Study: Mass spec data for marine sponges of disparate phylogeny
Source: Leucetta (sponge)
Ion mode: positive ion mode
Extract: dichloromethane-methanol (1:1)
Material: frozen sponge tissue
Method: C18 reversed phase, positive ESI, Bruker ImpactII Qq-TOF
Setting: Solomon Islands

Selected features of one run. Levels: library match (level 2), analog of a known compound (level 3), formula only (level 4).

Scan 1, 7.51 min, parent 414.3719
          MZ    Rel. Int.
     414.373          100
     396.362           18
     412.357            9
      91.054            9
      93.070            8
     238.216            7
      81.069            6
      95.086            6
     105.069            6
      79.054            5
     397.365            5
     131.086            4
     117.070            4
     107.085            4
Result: Ion C28H48NO+, likely [M+H]+ of C28H47NO; structure open. Confidence 0.71.
Assigned peaks: 79.054: C6H7+ | 81.069: C6H9+ | 91.054: C7H7+ | 93.070: C7H9+ | 95.086: C7H11+ | 105.069: C8H9+ | 107.085: C8H11+ | 117.070: C9H9+ | 131.086: C10H11+ | 238.216: C15H28NO+ | 396.362: C28H46N+ | 414.373: C28H48NO+ (precursor)

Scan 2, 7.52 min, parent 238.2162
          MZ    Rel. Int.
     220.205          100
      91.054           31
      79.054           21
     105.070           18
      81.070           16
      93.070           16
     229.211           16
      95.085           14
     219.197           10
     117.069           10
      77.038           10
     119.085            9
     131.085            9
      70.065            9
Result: Ion formula C15H28NO+; adduct and structure open. Confidence 0.99.
Assigned peaks: 70.065: C4H8N+ | 77.038: C6H5+ | 79.054: C6H7+ | 81.070: C6H9+ | 91.054: C7H7+ | 93.070: C7H9+ | 95.085: C7H11+ | 105.070: C8H9+ | 117.069: C9H9+ | 119.085: C9H11+ | 220.205: C15H26N+

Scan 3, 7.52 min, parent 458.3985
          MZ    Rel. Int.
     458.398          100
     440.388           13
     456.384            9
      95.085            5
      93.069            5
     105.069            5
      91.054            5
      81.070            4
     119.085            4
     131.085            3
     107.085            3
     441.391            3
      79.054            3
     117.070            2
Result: Ion formula C30H52NO2+; adduct and structure open. Confidence 0.99.
Assigned peaks: 79.054: C6H7+ | 81.070: C6H9+ | 91.054: C7H7+ | 93.069: C7H9+ | 95.085: C7H11+ | 105.069: C8H9+ | 107.085: C8H11+ | 117.070: C9H9+ | 119.085: C9H11+ | 131.085: C10H11+ | 440.388: C30H50NO+ | 458.398: C30H52NO2+ (precursor)
Possible structures for C30H51NO2 [M+H]+ (probability): 3'-O-Aminopropyl-25-hydroxyvitamin D3, C=C1CCC(OCCCN)CC1=CC=C1CCCC2(C)C1CCC2C(C)CCCC(C)(C)O 0.18 | CC#CCC(C)C(O)C=CC1C(O)CC2CC(=CCCCCN(CCCC)CCCC)CC21 0.03 | other 0.79

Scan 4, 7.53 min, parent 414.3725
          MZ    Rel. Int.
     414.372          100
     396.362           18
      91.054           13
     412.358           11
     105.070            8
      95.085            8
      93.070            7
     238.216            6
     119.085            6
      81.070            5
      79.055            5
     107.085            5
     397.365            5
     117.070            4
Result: Ion C28H48NO+, likely [M+H]+ of C28H47NO; structure open. Confidence 0.71.
Assigned peaks: 79.055: C6H7+ | 81.070: C6H9+ | 91.054: C7H7+ | 93.070: C7H9+ | 95.085: C7H11+ | 105.070: C8H9+ | 107.085: C8H11+ | 117.070: C9H9+ | 119.085: C9H11+ | 238.216: C15H28NO+ | 396.362: C28H46N+ | 414.372: C28H48NO+ (precursor)

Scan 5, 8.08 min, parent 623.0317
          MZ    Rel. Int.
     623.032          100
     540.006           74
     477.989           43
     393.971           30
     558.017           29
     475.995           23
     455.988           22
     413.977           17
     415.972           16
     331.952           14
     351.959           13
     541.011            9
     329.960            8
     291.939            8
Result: Unknown.

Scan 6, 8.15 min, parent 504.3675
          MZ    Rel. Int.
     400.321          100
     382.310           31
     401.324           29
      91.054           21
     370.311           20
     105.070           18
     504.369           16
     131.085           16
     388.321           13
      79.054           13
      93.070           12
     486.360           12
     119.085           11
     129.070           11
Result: Ion formula C30H50NO5+; adduct and structure open. Confidence 0.99.
Assigned peaks: 79.054: C6H7+ | 91.054: C7H7+ | 93.070: C7H9+ | 105.070: C8H9+ | 119.085: C9H11+ | 129.070: C10H9+ | 131.085: C10H11+ | 370.311: C25H40NO+ | 382.310: C26H40NO+ | 388.321: C25H42NO2+ | 400.321: C26H42NO2+ | 486.360: C30H48NO4+ | 504.369: C30H50NO5+ (precursor)

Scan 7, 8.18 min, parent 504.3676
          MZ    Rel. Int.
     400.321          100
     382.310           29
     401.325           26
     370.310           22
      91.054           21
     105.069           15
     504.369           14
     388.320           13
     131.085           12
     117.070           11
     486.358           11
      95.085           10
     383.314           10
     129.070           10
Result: Ion formula C30H50NO5+; adduct and structure open. Confidence 0.99.
Assigned peaks: 91.054: C7H7+ | 95.085: C7H11+ | 105.069: C8H9+ | 117.070: C9H9+ | 129.070: C10H9+ | 131.085: C10H11+ | 370.310: C25H40NO+ | 382.310: C26H40NO+ | 388.320: C25H42NO2+ | 400.321: C26H42NO2+ | 486.358: C30H48NO4+ | 504.369: C30H50NO5+ (precursor)

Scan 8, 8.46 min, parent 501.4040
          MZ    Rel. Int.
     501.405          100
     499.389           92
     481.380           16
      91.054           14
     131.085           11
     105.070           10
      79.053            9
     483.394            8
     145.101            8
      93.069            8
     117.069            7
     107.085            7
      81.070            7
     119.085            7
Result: Best formula C31H52N2O3 as [M+H]+; not identified further.
Assigned peaks: 79.053: C6H7+ | 81.070: C6H9+ | 91.054: C7H7+ | 93.069: C7H9+ | 105.070: C8H9+ | 107.085: C8H11+ | 117.069: C9H9+ | 119.085: C9H11+ | 131.085: C10H11+ | 145.101: C11H13+ | 483.394: C31H51N2O2+ | 501.405: C31H53N2O3+ (precursor)

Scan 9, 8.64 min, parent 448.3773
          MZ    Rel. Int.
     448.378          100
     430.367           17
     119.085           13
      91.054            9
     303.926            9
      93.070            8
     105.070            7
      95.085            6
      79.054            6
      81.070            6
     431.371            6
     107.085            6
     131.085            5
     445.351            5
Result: Ion C28H50NO3+, likely [M+H]+ of C28H49NO3; structure open. Confidence 0.73.
Assigned peaks: 79.054: C6H7+ | 81.070: C6H9+ | 91.054: C7H7+ | 93.070: C7H9+ | 95.085: C7H11+ | 105.070: C8H9+ | 107.085: C8H11+ | 119.085: C9H11+ | 131.085: C10H11+ | 430.367: C28H48NO2+ | 448.378: C28H50NO3+ (precursor)

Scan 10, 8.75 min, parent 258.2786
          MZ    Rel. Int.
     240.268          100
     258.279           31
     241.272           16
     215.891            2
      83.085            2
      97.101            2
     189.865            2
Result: Ion C16H36NO+, likely [M+H]+ of C16H35NO; structure open. Confidence 0.96.
Assigned peaks: 240.268: C16H34N+ | 258.279: C16H36NO+ (precursor)
Possible structures for C16H35NO [M+H]+ (probability): 1-aminohexadecan-2-ol, CCCCCCCCCCCCCCC(O)CN 0.22 | CCCCCCCCCCCCC(O)CCCN (in silico) 0.03 | other 0.75

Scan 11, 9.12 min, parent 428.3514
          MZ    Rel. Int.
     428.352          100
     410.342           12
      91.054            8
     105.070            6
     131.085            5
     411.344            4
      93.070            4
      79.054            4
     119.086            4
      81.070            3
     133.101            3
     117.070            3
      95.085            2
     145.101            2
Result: Ion C28H46NO2+, likely [M+H]+ of C28H45NO2; structure open. Confidence 0.83.
Assigned peaks: 79.054: C6H7+ | 81.070: C6H9+ | 91.054: C7H7+ | 93.070: C7H9+ | 95.085: C7H11+ | 105.070: C8H9+ | 117.070: C9H9+ | 119.086: C9H11+ | 131.085: C10H11+ | 133.101: C10H13+ | 145.101: C11H13+ | 410.342: C28H44NO+ | 428.352: C28H46NO2+ (precursor)

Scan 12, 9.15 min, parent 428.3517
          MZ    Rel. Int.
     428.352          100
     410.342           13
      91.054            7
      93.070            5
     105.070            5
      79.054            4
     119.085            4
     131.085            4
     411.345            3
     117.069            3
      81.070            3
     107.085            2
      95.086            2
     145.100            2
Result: Ion C28H46NO2+, likely [M+H]+ of C28H45NO2; structure open. Confidence 0.83.
Assigned peaks: 79.054: C6H7+ | 81.070: C6H9+ | 91.054: C7H7+ | 93.070: C7H9+ | 95.086: C7H11+ | 105.070: C8H9+ | 107.085: C8H11+ | 117.069: C9H9+ | 119.085: C9H11+ | 131.085: C10H11+ | 145.100: C11H13+ | 410.342: C28H44NO+ | 428.352: C28H46NO2+ (precursor)

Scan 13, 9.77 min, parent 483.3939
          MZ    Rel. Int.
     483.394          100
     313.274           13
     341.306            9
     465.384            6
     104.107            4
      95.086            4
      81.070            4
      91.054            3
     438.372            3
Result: Best ion formula, uncertain: C31H51N2O2+. Confidence 0.51.
Assigned peaks: 81.070: C6H9+ | 91.054: C7H7+ | 95.086: C7H11+ | 104.107: C5H14NO+ | 438.372: C30H48NO+ | 465.384: C31H49N2O+ | 483.394: C31H51N2O2+ (precursor)

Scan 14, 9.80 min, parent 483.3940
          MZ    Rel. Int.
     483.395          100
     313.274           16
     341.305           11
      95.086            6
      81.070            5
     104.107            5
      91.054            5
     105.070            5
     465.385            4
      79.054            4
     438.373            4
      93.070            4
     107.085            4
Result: Best ion formula, uncertain: C31H51N2O2+. Confidence 0.51.
Assigned peaks: 79.054: C6H7+ | 81.070: C6H9+ | 91.054: C7H7+ | 93.070: C7H9+ | 95.086: C7H11+ | 104.107: C5H14NO+ | 105.070: C8H9+ | 107.085: C8H11+ | 438.373: C30H48NO+ | 465.385: C31H49N2O+ | 483.395: C31H51N2O2+ (precursor)

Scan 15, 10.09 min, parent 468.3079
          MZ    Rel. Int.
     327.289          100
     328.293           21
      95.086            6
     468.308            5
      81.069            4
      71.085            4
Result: [M+H]+ of LPE 17:0, C22H46NO7P (rule-based lipid annotation).
Assigned peaks: 95.086: C7H11+ | 327.289: C20H39O3+ | 468.308: C22H47NO7P+ (precursor)

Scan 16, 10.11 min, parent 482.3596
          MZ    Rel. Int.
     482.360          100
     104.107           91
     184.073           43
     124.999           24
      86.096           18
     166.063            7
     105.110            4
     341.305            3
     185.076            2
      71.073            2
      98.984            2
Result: Lipid LPC O-16:0 (C24H52NO6P, [M+H]+), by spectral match.
Assigned peaks: 86.096: C5H12N+ | 98.984: H4O4P+ | 104.107: C5H14NO+ | 124.999: C2H6O4P+ | 166.063: C5H13NO3P+ | 184.073: C5H15NO4P+ | 482.360: C24H53NO6P+ (precursor)

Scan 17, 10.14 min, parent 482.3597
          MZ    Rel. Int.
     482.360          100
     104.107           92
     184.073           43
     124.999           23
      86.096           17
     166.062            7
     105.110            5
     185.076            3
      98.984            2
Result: LPC O-16:0, C24H52NO6P, [M+H]+ (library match).
Assigned peaks: 86.096: C5H12N+ | 98.984: H4O4P+ | 104.107: C5H14NO+ | 124.999: C2H6O4P+ | 166.062: C5H13NO3P+ | 184.073: C5H15NO4P+ | 482.360: C24H53NO6P+ (precursor)

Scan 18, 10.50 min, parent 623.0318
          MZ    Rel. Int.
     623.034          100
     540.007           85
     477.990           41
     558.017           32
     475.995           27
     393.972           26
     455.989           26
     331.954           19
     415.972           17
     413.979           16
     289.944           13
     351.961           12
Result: Unknown.

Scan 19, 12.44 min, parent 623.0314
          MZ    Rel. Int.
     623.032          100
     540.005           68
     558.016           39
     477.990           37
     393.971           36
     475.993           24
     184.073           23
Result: Not annotated.

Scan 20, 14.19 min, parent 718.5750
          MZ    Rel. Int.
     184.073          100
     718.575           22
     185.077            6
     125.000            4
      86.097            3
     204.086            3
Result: Lipid: PC O-32:1 (C40H80NO7P, [M+H]+).
Assigned peaks: 125.000: C2H6O4P+ | 184.073: C5H15NO4P+ | 718.575: C40H81NO7P+ (precursor)
